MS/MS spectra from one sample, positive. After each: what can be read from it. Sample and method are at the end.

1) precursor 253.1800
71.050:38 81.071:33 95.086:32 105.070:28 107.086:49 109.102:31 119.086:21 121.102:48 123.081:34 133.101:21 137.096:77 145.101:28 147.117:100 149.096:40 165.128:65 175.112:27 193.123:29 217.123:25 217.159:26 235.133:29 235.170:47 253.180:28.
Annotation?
Ion formula C15H25O3+; adduct and structure open. Elutes at 728 s.
Peak formulas, by exact mass: 71.050 = C4H7O+ (C11H18O2 lost); 81.071 = C6H9+ (C9H16O3 lost); 95.086 = C7H11+ (C8H14O3 lost); 105.070 = C8H9+ (C7H16O3 lost); 107.086 = C8H11+ (C7H14O3 lost); 109.102 = C8H13+ (C7H12O3 lost); 119.086 = C9H11+ (C6H14O3 lost); 121.102 = C9H13+ (C6H12O3 lost); 123.081 = C8H11O+ (C7H14O2 lost); 133.101 = C10H13+ (C5H12O3 lost); 137.096 = C9H13O+ (C6H12O2 lost); 147.117 = C11H15+ (C4H10O3 lost); 149.096 = C10H13O+ (C5H12O2 lost); 165.128 = C11H17O+ (C4H8O2 lost); 175.112 = C12H15O+ (C3H10O2 lost); 193.123 = C12H17O2+ (C3H8O lost); 217.159 = C15H21O+ (2 H2O lost); 235.170 = C15H23O2+ (H2O lost); 253.180 = precursor

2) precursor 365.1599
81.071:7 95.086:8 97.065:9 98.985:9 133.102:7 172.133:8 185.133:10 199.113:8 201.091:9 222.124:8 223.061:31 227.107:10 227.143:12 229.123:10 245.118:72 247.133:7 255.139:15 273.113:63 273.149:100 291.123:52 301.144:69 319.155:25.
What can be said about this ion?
Ion C19H25O7+, likely [M+H]+ of C19H24O7; structure open. Elutes at 728 s.
Peak formulas, by exact mass: 81.071 = C6H9+; 95.086 = C7H11+; 97.065 = C6H9O+; 133.102 = C10H13+; 185.133 = C14H17+ (C5H8O7 lost); 199.113 = C14H15O+ (C5H10O6 lost); 201.091 = C13H13O2+ (C6H12O5 lost); 223.061 = C11H11O5+ (C8H14O2 lost); 227.107 = C15H15O2+ (C4H10O5 lost); 227.143 = C16H19O+ (C3H6O6 lost); 229.123 = C15H17O2+ (C4H8O5 lost); 245.118 = C15H17O3+ (C4H8O4 lost); 247.133 = C15H19O3+ (C4H6O4 lost); 255.139 = C17H19O2+ (C2H6O5 lost); 273.113 = C16H17O4+ (C3H8O3 lost); 273.149 = C17H21O3+ (C2H4O4 lost); 291.123 = C16H19O5+ (C3H6O2 lost); 301.144 = C18H21O4+ (CH2O2 + H2O lost); 319.155 = C18H23O5+ (CH2O2 lost)

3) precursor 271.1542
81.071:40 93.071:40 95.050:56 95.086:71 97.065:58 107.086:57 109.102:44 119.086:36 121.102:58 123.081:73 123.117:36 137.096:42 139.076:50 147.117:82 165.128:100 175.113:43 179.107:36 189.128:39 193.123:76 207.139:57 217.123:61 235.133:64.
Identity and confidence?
Ion formula C14H23O5+; adduct and structure open. Elutes at 728 s.
Peak formulas, by exact mass: 81.071 = C6H9+ (C8H14O5 lost); 93.071 = C7H9+ (C7H14O5 lost); 95.050 = C6H7O+ (C8H16O4 lost); 95.086 = C7H11+ (C7H12O5 lost); 97.065 = C6H9O+ (C8H14O4 lost); 107.086 = C8H11+ (C6H12O5 lost); 109.102 = C8H13+ (C6H10O5 lost); 119.086 = C9H11+ (C5H12O5 lost); 121.102 = C9H13+ (C5H10O5 lost); 123.081 = C8H11O+ (C6H12O4 lost); 123.117 = C9H15+ (C5H8O5 lost); 137.096 = C9H13O+ (C5H10O4 lost); 139.076 = C8H11O2+ (C6H12O3 lost); 147.117 = C11H15+ (C3H8O5 lost); 165.128 = C11H17O+ (C3H6O4 lost); 175.113 = C12H15O+ (C2H8O4 lost); 179.107 = C11H15O2+ (C3H8O3 lost); 189.128 = C13H17O+ (CH6O4 lost); 193.123 = C12H17O2+ (C2H6O3 lost); 207.139 = C13H19O2+ (CH2O2 + H2O lost); 217.123 = C14H17O2+ (3 H2O lost); 235.133 = C14H19O3+ (2 H2O lost)

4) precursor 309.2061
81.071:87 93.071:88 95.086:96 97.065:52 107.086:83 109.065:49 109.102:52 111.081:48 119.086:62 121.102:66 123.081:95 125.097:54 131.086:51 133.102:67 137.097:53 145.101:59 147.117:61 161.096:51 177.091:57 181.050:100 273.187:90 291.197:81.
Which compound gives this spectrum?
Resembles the [M+H-H2O]+ spectrum of FA 18:2;O3 (m/z 311.2217); the precursor differs by -H2. That gives C18H29O4+. The link is tentative. Elutes at 729 s.
Peak formulas, by exact mass: 81.071 = C6H9+; 93.071 = C7H9+; 95.086 = C7H11+; 97.065 = C6H9O+; 107.086 = C8H11+; 109.065 = C7H9O+; 109.102 = C8H13+; 111.081 = C7H11O+ (C11H18O3 lost); 119.086 = C9H11+ (C9H18O4 lost); 121.102 = C9H13+ (C9H16O4 lost); 123.081 = C8H11O+ (C10H18O3 lost); 125.097 = C8H13O+ (C10H16O3 lost); 131.086 = C10H11+ (C8H18O4 lost); 133.102 = C10H13+ (C8H16O4 lost); 137.097 = C9H13O+ (C9H16O3 lost); 145.101 = C11H13+ (C7H16O4 lost); 147.117 = C11H15+ (C7H14O4 lost); 161.096 = C11H13O+ (C7H16O3 lost); 273.187 = C18H25O2+ (2 H2O lost); 291.197 = C18H27O3+ (H2O lost)

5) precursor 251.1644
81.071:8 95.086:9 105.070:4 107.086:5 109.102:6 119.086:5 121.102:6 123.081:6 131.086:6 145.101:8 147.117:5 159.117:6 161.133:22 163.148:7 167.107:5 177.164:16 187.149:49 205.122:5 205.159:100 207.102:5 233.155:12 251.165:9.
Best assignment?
Ion C15H23O3+, likely [M+H]+ of C15H22O3; structure open. Elutes at 729 s.
Peak formulas, by exact mass: 81.071 = C6H9+ (C9H14O3 lost); 95.086 = C7H11+ (C8H12O3 lost); 105.070 = C8H9+ (C7H14O3 lost); 107.086 = C8H11+ (C7H12O3 lost); 109.102 = C8H13+ (C7H10O3 lost); 119.086 = C9H11+ (C6H12O3 lost); 121.102 = C9H13+ (C6H10O3 lost); 123.081 = C8H11O+ (C7H12O2 lost); 131.086 = C10H11+ (C5H12O3 lost); 145.101 = C11H13+ (C4H10O3 lost); 147.117 = C11H15+ (C4H8O3 lost); 159.117 = C12H15+ (C3H8O3 lost); 161.133 = C12H17+ (C3H6O3 lost); 163.148 = C12H19+ (C3H4O3 lost); 167.107 = C10H15O2+ (C5H8O lost); 177.164 = C13H21+ (C2H2O3 lost); 187.149 = C14H19+ (CH2O2 + H2O lost); 205.122 = C13H17O2+ (C2H6O lost); 205.159 = C14H21O+ (CH2O2 lost); 207.102 = C12H15O3+ (C3H8 lost); 233.155 = C15H21O2+ (H2O lost); 251.165 = precursor

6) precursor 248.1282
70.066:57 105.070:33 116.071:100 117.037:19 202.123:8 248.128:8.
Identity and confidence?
C14H17NO3, [M+H]+, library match (level 2). SMILES O=C(O)C1CCCN1C(=O)CCc1ccccc1 Isomers are not excluded. Elutes at 729 s.
Peak formulas, by exact mass: 70.066 = C4H8N+ pyrrolinium (proline/pyrrolidine immonium); 105.070 = C8H9+ (piece *CCc1ccccc1); 116.071 = C5H10NO2+ (piece *N1CCCC1C(=O)O); 202.123 = C13H16NO+ (CH2O2 lost); 248.128 = precursor

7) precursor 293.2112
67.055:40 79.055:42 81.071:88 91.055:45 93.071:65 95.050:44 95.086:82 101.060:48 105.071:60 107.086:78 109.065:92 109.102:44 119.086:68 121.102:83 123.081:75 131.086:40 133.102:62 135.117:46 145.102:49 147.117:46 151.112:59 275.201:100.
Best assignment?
Ion formula C18H29O3+; adduct and structure open. Likely class: Fatty Acyls. Elutes at 729 s.
Peak formulas, by exact mass: 67.055 = C5H7+; 79.055 = C6H7+; 81.071 = C6H9+; 91.055 = C7H7+; 93.071 = C7H9+; 95.050 = C6H7O+ (C12H22O2 lost); 95.086 = C7H11+ (C11H18O3 lost); 101.060 = C5H9O2+ (C13H20O lost); 105.071 = C8H9+ (C10H20O3 lost); 107.086 = C8H11+ (C10H18O3 lost); 109.065 = C7H9O+ (C11H20O2 lost); 109.102 = C8H13+ (C10H16O3 lost); 119.086 = C9H11+ (C9H18O3 lost); 121.102 = C9H13+ (C9H16O3 lost); 123.081 = C8H11O+ (C10H18O2 lost); 131.086 = C10H11+ (C8H18O3 lost); 133.102 = C10H13+ (C8H16O3 lost); 135.117 = C10H15+ (C8H14O3 lost); 145.102 = C11H13+ (C7H16O3 lost); 147.117 = C11H15+ (C7H14O3 lost); 151.112 = C10H15O+ (C8H14O2 lost); 275.201 = C18H27O2+ (H2O lost)

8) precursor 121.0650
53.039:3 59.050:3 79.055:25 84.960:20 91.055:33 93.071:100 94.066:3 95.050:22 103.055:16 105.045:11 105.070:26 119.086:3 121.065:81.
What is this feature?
Ion formula C8H9O+; adduct and structure open. Likely class: Benzene and substituted derivatives. Elutes at 729 s.
Peak formulas, by exact mass: 79.055 = C6H7+ (C2H2O lost); 91.055 = C7H7+ (CH2O lost); 93.071 = C7H9+ (CO lost); 95.050 = C6H7O+ (C2H2 lost); 103.055 = C8H7+ (H2O lost); 121.065 = precursor

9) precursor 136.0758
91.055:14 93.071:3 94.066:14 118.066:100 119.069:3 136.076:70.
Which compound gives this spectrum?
Ion formula C8H10NO+; adduct and structure open. Elutes at 730 s.
Peak formulas, by exact mass: 91.055 = C7H7+ (CH3NO lost); 94.066 = C6H8N+ (C2H2O lost); 118.066 = C8H8N+ (H2O lost); 136.076 = precursor

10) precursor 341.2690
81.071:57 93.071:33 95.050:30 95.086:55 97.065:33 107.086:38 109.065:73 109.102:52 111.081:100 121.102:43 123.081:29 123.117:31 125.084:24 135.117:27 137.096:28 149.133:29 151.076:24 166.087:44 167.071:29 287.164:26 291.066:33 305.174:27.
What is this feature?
Ion formula C20H37O4+; adduct and structure open. Elutes at 730 s.
Peak formulas, by exact mass: 81.071 = C6H9+; 93.071 = C7H9+; 95.050 = C6H7O+; 95.086 = C7H11+; 97.065 = C6H9O+; 107.086 = C8H11+; 109.065 = C7H9O+; 109.102 = C8H13+; 111.081 = C7H11O+; 121.102 = C9H13+; 123.081 = C8H11O+; 123.117 = C9H15+; 135.117 = C10H15+; 137.096 = C9H13O+; 149.133 = C11H17+ (C9H20O4 lost); 151.076 = C9H11O2+ (C11H26O2 lost); 167.071 = C9H11O3+ (C11H26O lost)

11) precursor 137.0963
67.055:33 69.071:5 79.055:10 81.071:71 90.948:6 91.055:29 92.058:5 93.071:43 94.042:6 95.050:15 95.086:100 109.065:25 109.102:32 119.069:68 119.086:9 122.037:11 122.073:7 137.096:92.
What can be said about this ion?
Ion formula C9H13O+; adduct and structure open. Elutes at 732 s.
Peak formulas, by exact mass: 67.055 = C5H7+ (C4H6O lost); 69.071 = C5H9+ (C4H4O lost); 79.055 = C6H7+ (C3H6O lost); 81.071 = C6H9+ (C3H4O lost); 91.055 = C7H7+ (C2H6O lost); 93.071 = C7H9+ (C2H4O lost); 95.050 = C6H7O+ (C3H6 lost); 95.086 = C7H11+ (C2H2O lost); 109.065 = C7H9O+ (C2H4 lost); 109.102 = C8H13+ (CO lost); 119.086 = C9H11+ (H2O lost); 137.096 = precursor

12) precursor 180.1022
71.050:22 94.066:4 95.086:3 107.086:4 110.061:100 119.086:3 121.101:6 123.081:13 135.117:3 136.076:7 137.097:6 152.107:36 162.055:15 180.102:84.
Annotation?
Ion C10H14NO2+, likely [M+H]+ of C10H13NO2; structure open. Elutes at 733 s.
Peak formulas, by exact mass: 71.050 = C4H7O+ (C6H7NO lost); 110.061 = C6H8NO+ (C4H6O lost); 121.101 = C9H13+ (CHNO2 lost); 123.081 = C8H11O+ (C2H3NO lost); 136.076 = C8H10NO+ (C2H4O lost); 137.097 = C9H13O+ (HNCO lost); 152.107 = C9H14NO+ (CO lost); 180.102 = precursor
Ranked candidates for C10H13NO2 [M+H]+: 2-[[(2S)-oxolan-2-yl]amino]phenol, Oc1ccccc1NC1CCCO1 0.04; N-(4-hydroxyphenyl)butanamide, CCCC(=O)Nc1ccc(O)cc1 0.04; N-(2-hydroxyphenyl)butanamide, CCCC(=O)Nc1ccccc1O 0.03; other 0.89

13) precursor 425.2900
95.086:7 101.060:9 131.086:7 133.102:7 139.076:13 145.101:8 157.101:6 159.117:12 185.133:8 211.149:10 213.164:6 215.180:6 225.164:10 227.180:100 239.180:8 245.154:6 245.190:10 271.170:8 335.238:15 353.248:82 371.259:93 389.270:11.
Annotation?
Ion C24H41O6+, likely [M+H]+ of C24H40O6; structure open. Likely class: Steroids and steroid derivatives. Elutes at 734 s.
Peak formulas, by exact mass: 95.086 = C7H11+; 101.060 = C5H9O2+; 131.086 = C10H11+; 133.102 = C10H13+; 139.076 = C8H11O2+; 145.101 = C11H13+; 157.101 = C12H13+; 159.117 = C12H15+; 185.133 = C14H17+; 211.149 = C16H19+; 213.164 = C16H21+; 215.180 = C16H23+; 225.164 = C17H21+; 227.180 = C17H23+ (C7H18O6 lost); 245.190 = C17H25O+ (C7H16O5 lost); 335.238 = C24H31O+ (H10O5 lost); 353.248 = C24H33O2+ (H8O4 lost); 371.259 = C24H35O3+ (3 H2O lost); 389.270 = C24H37O4+ (2 H2O lost)
Ranked candidates for C24H40O6 [M+H]+: CC(CCC(=O)O)C1CCC2C3C(O)C(O)C4CC(O)CCC4(C)C3CC(O)C12C 0.17; CC(CCC(=O)O)C1(O)CCC2C3C(O)CC4CC(O)CCC4(C)C3CC(O)C21C 0.12; CC(CCC(=O)O)C1C(O)CC2C3C(O)CC4CC(O)CCC4(C)C3CC(O)C21C 0.08; 1beta-Hydroxycholic acid, CC(CCC(=O)O)C1CCC2C3C(O)CC4CC(O)CC(O)C4(C)C3CC(O)C12C 0.08; other 0.55

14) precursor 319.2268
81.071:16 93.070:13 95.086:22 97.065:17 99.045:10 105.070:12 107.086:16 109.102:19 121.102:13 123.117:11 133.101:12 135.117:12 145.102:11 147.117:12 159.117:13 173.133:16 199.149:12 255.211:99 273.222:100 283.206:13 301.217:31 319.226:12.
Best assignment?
Ion formula C20H31O3+; adduct and structure open. Elutes at 734 s.
Peak formulas, by exact mass: 81.071 = C6H9+; 93.070 = C7H9+; 95.086 = C7H11+; 97.065 = C6H9O+; 99.045 = C5H7O2+; 105.070 = C8H9+; 107.086 = C8H11+; 109.102 = C8H13+; 121.102 = C9H13+ (C11H18O3 lost); 123.117 = C9H15+ (C11H16O3 lost); 133.101 = C10H13+ (C10H18O3 lost); 135.117 = C10H15+ (C10H16O3 lost); 145.102 = C11H13+ (C9H18O3 lost); 147.117 = C11H15+ (C9H16O3 lost); 159.117 = C12H15+ (C8H16O3 lost); 173.133 = C13H17+ (C7H14O3 lost); 199.149 = C15H19+ (C5H12O3 lost); 255.211 = C19H27+ (CH2O2 + H2O lost); 273.222 = C19H29O+ (CH2O2 lost); 283.206 = C20H27O+ (2 H2O lost); 301.217 = C20H29O2+ (H2O lost); 319.226 = precursor

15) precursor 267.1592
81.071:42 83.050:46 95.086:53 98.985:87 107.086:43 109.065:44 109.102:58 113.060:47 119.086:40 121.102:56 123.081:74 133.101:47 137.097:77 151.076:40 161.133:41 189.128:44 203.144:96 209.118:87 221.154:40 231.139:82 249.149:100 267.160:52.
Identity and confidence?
Ion formula C15H23O4+; adduct and structure open. Elutes at 734 s.
Peak formulas, by exact mass: 81.071 = C6H9+ (C9H14O4 lost); 83.050 = C5H7O+ (C10H16O3 lost); 95.086 = C7H11+ (C8H12O4 lost); 107.086 = C8H11+ (C7H12O4 lost); 109.065 = C7H9O+ (C8H14O3 lost); 109.102 = C8H13+ (C7H10O4 lost); 113.060 = C6H9O2+ (C9H14O2 lost); 119.086 = C9H11+ (C6H12O4 lost); 121.102 = C9H13+ (C6H10O4 lost); 123.081 = C8H11O+ (C7H12O3 lost); 133.101 = C10H13+ (C5H10O4 lost); 137.097 = C9H13O+ (C6H10O3 lost); 151.076 = C9H11O2+ (C6H12O2 lost); 161.133 = C12H17+ (C3H6O4 lost); 189.128 = C13H17O+ (C2H6O3 lost); 203.144 = C14H19O+ (CH2O2 + H2O lost); 209.118 = C12H17O3+ (C3H6O lost); 221.154 = C14H21O2+ (CH2O2 lost); 231.139 = C15H19O2+ (2 H2O lost); 249.149 = C15H21O3+ (H2O lost); 267.160 = precursor

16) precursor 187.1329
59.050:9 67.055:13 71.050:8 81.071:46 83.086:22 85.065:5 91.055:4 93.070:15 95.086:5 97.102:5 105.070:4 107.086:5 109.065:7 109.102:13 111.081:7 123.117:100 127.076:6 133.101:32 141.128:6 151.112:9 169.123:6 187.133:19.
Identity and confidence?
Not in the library, but it fragments like 3-hydroxy-8-undecenoic acid (CCC=CCCCCC(O)CC(=O)O) offset by -14.0157 = -CH2. Likely C10H18O3, observed as [M+H]+. Suggests one CH2 fewer (demethylated form or lower homolog). The formula is firmer than the structure. Elutes at 735 s.
Peak formulas, by exact mass: 59.050 = C3H7O+ (C7H12O2 lost); 67.055 = C5H7+ (C5H12O3 lost); 71.050 = C4H7O+ (C6H12O2 lost); 81.071 = C6H9+ (C4H10O3 lost); 83.086 = C6H11+ (C4H8O3 lost); 85.065 = C5H9O+ (C5H10O2 lost); 91.055 = C7H7+ (C3H12O3 lost); 93.070 = C7H9+ (C3H10O3 lost); 95.086 = C7H11+ (C3H8O3 lost); 97.102 = C7H13+ (C3H6O3 lost); 105.070 = C8H9+ (C2H10O3 lost); 107.086 = C8H11+ (C2H8O3 lost); 109.065 = C7H9O+ (C3H10O2 lost); 109.102 = C8H13+ (C2H6O3 lost); 123.117 = C9H15+ (CH2O2 + H2O lost); 127.076 = C7H11O2+ (C3H8O lost); 133.101 = C10H13+ (3 H2O lost); 141.128 = C9H17O+ (CH2O2 lost); 151.112 = C10H15O+ (2 H2O lost); 169.123 = C10H17O2+ (H2O lost); 187.133 = precursor

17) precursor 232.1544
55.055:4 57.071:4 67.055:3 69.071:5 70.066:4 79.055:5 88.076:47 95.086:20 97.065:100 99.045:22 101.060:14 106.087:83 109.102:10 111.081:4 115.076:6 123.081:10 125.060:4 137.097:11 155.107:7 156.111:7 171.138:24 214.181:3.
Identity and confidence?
Ion formula C11H22NO4+; adduct and structure open. Elutes at 735 s.
Peak formulas, by exact mass: 55.055 = C4H7+ (C7H15NO4 lost); 69.071 = C5H9+ (C6H13NO4 lost); 79.055 = C6H7+ (C5H15NO4 lost); 95.086 = C7H11+ (C4H11NO4 lost); 97.065 = C6H9O+ (C5H13NO3 lost); 99.045 = C5H7O2+ (C6H15NO2 lost); 101.060 = C5H9O2+ (C6H13NO2 lost); 109.102 = C8H13+ (C3H9NO4 lost); 111.081 = C7H11O+ (C4H11NO3 lost); 115.076 = C6H11O2+ (C5H11NO2 lost); 123.081 = C8H11O+ (C3H11NO3 lost); 137.097 = C9H13O+ (C2H9NO3 lost); 155.107 = C9H15O2+ (C2H7NO2 lost); 171.138 = C10H19O2+ (CH3NO2 lost)

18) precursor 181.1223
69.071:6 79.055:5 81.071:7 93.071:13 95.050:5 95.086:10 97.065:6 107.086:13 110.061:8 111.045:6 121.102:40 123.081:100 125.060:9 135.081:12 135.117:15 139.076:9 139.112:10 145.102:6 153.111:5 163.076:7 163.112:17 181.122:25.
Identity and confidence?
Ion formula C11H17O2+; adduct and structure open. Elutes at 735 s.
Peak formulas, by exact mass: 69.071 = C5H9+ (C6H8O2 lost); 79.055 = C6H7+ (C5H10O2 lost); 81.071 = C6H9+ (C5H8O2 lost); 93.071 = C7H9+ (C4H8O2 lost); 95.050 = C6H7O+ (C5H10O lost); 95.086 = C7H11+ (C4H6O2 lost); 97.065 = C6H9O+ (C5H8O lost); 107.086 = C8H11+ (C3H6O2 lost); 111.045 = C6H7O2+ (C5H10 lost); 121.102 = C9H13+ (C2H4O2 lost); 123.081 = C8H11O+ (C3H6O lost); 125.060 = C7H9O2+ (C4H8 lost); 135.081 = C9H11O+ (C2H6O lost); 135.117 = C10H15+ (CH2O2 lost); 139.076 = C8H11O2+ (C3H6 lost); 139.112 = C9H15O+ (C2H2O lost); 145.102 = C11H13+ (2 H2O lost); 163.112 = C11H15O+ (H2O lost); 181.122 = precursor

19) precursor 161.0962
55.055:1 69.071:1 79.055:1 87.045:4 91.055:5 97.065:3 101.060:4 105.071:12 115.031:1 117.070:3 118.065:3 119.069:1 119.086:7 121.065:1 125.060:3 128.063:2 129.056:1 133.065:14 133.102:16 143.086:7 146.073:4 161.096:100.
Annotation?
Ion formula C11H13O+; adduct and structure open. Elutes at 735 s.
Peak formulas, by exact mass: 55.055 = C4H7+ (C7H6O lost); 69.071 = C5H9+ (C6H4O lost); 79.055 = C6H7+ (C5H6O lost); 91.055 = C7H7+ (C4H6O lost); 97.065 = C6H9O+ (C5H4 lost); 105.071 = C8H9+ (C3H4O lost); 117.070 = C9H9+ (C2H4O lost); 119.086 = C9H11+ (C2H2O lost); 121.065 = C8H9O+ (C3H4 lost); 128.063 = C10H8+•; 133.065 = C9H9O+ (C2H4 lost); 133.102 = C10H13+ (CO lost); 143.086 = C11H11+ (H2O lost); 146.073 = C10H10O+•; 161.096 = precursor

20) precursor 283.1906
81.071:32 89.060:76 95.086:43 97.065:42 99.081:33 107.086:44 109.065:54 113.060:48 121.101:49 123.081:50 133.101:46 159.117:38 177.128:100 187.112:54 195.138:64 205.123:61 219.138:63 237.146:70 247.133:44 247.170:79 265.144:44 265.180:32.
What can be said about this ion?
Ion C16H27O4+, likely [M+H]+ of C16H26O4; structure open. Elutes at 736 s.
Peak formulas, by exact mass: 81.071 = C6H9+; 95.086 = C7H11+ (C9H16O4 lost); 97.065 = C6H9O+ (C10H18O3 lost); 99.081 = C6H11O+ (C10H16O3 lost); 107.086 = C8H11+ (C8H16O4 lost); 109.065 = C7H9O+ (C9H18O3 lost); 113.060 = C6H9O2+ (C10H18O2 lost); 121.101 = C9H13+ (C7H14O4 lost); 123.081 = C8H11O+ (C8H16O3 lost); 133.101 = C10H13+ (C6H14O4 lost); 177.128 = C12H17O+ (C4H10O3 lost); 187.112 = C13H15O+ (C3H12O3 lost); 195.138 = C12H19O2+ (C4H8O2 lost); 205.123 = C13H17O2+ (C3H10O2 lost); 219.138 = C14H19O2+ (C2H8O2 lost); 247.170 = C16H23O2+ (2 H2O lost); 265.180 = C16H25O3+ (H2O lost)

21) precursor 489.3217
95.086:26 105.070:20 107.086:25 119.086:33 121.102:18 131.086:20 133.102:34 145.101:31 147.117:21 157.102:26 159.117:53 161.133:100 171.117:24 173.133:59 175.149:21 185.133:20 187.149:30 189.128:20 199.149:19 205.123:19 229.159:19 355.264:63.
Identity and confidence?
Ion C29H45O6+, likely [M+H]+ of C29H44O6; structure open. Likely class: Prenol lipids. Elutes at 736 s.
Peak formulas, by exact mass: 95.086 = C7H11+; 105.070 = C8H9+; 107.086 = C8H11+; 119.086 = C9H11+; 121.102 = C9H13+; 131.086 = C10H11+; 133.102 = C10H13+; 145.101 = C11H13+; 147.117 = C11H15+; 157.102 = C12H13+; 159.117 = C12H15+; 161.133 = C12H17+; 171.117 = C13H15+; 173.133 = C13H17+; 175.149 = C13H19+; 185.133 = C14H17+; 187.149 = C14H19+; 189.128 = C13H17O+; 199.149 = C15H19+; 205.123 = C13H17O2+; 229.159 = C16H21O+; 355.264 = C24H35O2+ (C5H10O4 lost)
Ranked candidates for C29H44O6 [M+H]+: CC1(C)CCC2(C(=O)O)CCC3=C(CCC4C3(C)CCC3C4(C)CC(O)C(O)C3(C)C(=O)O)C2C1 0.29; other 0.71

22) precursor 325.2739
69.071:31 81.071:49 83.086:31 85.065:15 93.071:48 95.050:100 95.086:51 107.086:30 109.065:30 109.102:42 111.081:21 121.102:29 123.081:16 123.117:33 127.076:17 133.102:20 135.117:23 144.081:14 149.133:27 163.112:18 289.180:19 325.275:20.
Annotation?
Ion formula C20H37O3+; adduct and structure open. Elutes at 737 s.
Peak formulas, by exact mass: 69.071 = C5H9+; 81.071 = C6H9+; 83.086 = C6H11+; 85.065 = C5H9O+; 93.071 = C7H9+; 95.050 = C6H7O+; 95.086 = C7H11+; 107.086 = C8H11+; 109.065 = C7H9O+; 109.102 = C8H13+; 111.081 = C7H11O+; 121.102 = C9H13+; 123.081 = C8H11O+; 123.117 = C9H15+; 127.076 = C7H11O2+ (C13H26O lost); 133.102 = C10H13+ (C10H24O3 lost); 135.117 = C10H15+ (C10H22O3 lost); 149.133 = C11H17+ (C9H20O3 lost); 163.112 = C11H15O+ (C9H22O2 lost); 325.275 = precursor

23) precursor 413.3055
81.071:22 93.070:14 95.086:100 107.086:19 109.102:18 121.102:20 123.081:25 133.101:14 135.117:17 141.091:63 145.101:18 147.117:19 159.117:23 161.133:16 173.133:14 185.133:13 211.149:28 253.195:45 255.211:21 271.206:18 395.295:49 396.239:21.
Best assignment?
Ion formula C27H41O3+; adduct and structure open. Likely class: Steroids and steroid derivatives. May be an in-source fragment. Elutes at 737 s.
Peak formulas, by exact mass: 81.071 = C6H9+; 93.070 = C7H9+; 95.086 = C7H11+; 107.086 = C8H11+; 109.102 = C8H13+; 121.102 = C9H13+; 123.081 = C8H11O+; 133.101 = C10H13+; 135.117 = C10H15+; 141.091 = C8H13O2+; 145.101 = C11H13+; 147.117 = C11H15+; 159.117 = C12H15+; 161.133 = C12H17+; 173.133 = C13H17+; 185.133 = C14H17+; 211.149 = C16H19+; 253.195 = C19H25+ (C8H16O3 lost); 255.211 = C19H27+ (C8H14O3 lost); 271.206 = C19H27O+ (C8H14O2 lost); 395.295 = C27H39O2+ (H2O lost)

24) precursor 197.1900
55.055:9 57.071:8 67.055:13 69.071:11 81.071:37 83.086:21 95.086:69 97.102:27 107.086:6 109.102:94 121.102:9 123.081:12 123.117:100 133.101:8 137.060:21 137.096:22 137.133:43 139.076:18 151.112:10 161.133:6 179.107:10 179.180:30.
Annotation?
Ion formula C13H25O+; adduct and structure open. Elutes at 737 s.
Peak formulas, by exact mass: 55.055 = C4H7+ (C9H18O lost); 57.071 = C4H9+ (C9H16O lost); 67.055 = C5H7+ (C8H18O lost); 69.071 = C5H9+ (C8H16O lost); 81.071 = C6H9+ (C7H16O lost); 83.086 = C6H11+ (C7H14O lost); 95.086 = C7H11+ (C6H14O lost); 97.102 = C7H13+ (C6H12O lost); 107.086 = C8H11+ (C5H14O lost); 109.102 = C8H13+ (C5H12O lost); 123.117 = C9H15+ (C4H10O lost); 137.133 = C10H17+ (C3H8O lost); 179.180 = C13H23+ (H2O lost)

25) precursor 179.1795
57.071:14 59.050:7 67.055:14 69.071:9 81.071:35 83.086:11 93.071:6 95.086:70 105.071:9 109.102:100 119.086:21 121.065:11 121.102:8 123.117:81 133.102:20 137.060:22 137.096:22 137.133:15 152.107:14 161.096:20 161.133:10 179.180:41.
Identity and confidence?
Ion formula C13H23+; adduct and structure open. Elutes at 738 s.
Peak formulas, by exact mass: 57.071 = C4H9+ (C9H14 lost); 67.055 = C5H7+ (C8H16 lost); 69.071 = C5H9+ (C8H14 lost); 81.071 = C6H9+ (C7H14 lost); 83.086 = C6H11+ (C7H12 lost); 93.071 = C7H9+ (C6H14 lost); 95.086 = C7H11+ (C6H12 lost); 109.102 = C8H13+ (C5H10 lost); 121.102 = C9H13+ (C4H10 lost); 123.117 = C9H15+ (C4H8 lost); 137.133 = C10H17+ (C3H6 lost); 179.180 = precursor

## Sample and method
Organism: Mus musculus
Acquired on: Q-Exactive
Preparation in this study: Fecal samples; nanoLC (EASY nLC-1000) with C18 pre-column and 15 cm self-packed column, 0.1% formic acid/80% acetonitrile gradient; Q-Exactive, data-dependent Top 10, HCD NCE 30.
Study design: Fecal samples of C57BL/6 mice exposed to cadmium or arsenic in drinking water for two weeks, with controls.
Time: 2 weeks exposure
Method: nanoLC Q-Exactive positive DDA
Strain: C57BL/6
Material: feces
Medium: drinking water
Dataset: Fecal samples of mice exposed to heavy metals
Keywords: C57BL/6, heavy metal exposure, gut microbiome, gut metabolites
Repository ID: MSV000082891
